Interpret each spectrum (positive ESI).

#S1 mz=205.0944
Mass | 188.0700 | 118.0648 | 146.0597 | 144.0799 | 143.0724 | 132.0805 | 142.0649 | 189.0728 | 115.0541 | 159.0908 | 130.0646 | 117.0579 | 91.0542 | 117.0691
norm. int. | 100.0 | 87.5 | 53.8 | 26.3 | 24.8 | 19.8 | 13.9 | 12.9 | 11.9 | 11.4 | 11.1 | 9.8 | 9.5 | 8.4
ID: Composition C11H13N2O2+; not identified further. Likely class: Indoles and derivatives. It comes off at 1.1 min.
Peaks:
- 188.0700 = C11H10NO2+
- 159.0908 = C10H11N2+
- 146.0597 = C9H8NO+
- 144.0799 = C10H10N+
- 143.0724 = C10H9N+•
- 142.0649 = C10H8N+
- 132.0805 = C9H10N+
- 130.0646 = C9H8N+
- 118.0648 = C8H8N+
- 117.0691 = C9H9+
- 115.0541 = C9H7+
- 91.0542 = C7H7+

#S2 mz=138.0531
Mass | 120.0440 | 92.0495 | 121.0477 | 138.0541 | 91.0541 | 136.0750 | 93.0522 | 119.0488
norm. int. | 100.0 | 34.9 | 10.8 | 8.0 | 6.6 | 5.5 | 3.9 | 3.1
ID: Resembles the [M+H]+ spectrum of DIBOA (O=C1C(O)Oc2ccccc2N1O, m/z 182.0448); the precursor differs by -CO2. Likely C7H7NO2, observed as [M+H]+. Probably a carboxyl group missing; the site is not known. The scaffold is a hypothesis. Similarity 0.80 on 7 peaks. It comes off at 1.4 min.
Peaks:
- 138.0541 = precursor
- 120.0440 = C7H6NO+
- 92.0495 = C6H6N+

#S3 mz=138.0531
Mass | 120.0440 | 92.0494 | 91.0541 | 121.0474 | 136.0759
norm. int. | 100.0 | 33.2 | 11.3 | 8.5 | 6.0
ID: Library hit: 2-Aminobenzoic acid; C7H7NO2; [M+H]+; C(=O)(O)c1ccccc1N. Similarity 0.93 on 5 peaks. It comes off at 1.9 min.
Peaks:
- 120.0440 = C7H6NO+
- 92.0494 = C6H6N+

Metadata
Sample origin: Burkholderia
Acquired on: impact
Extract: ethyl acetate
Medium: LB
Time: 48 h
Study: Burkholderia trimethoprim LB
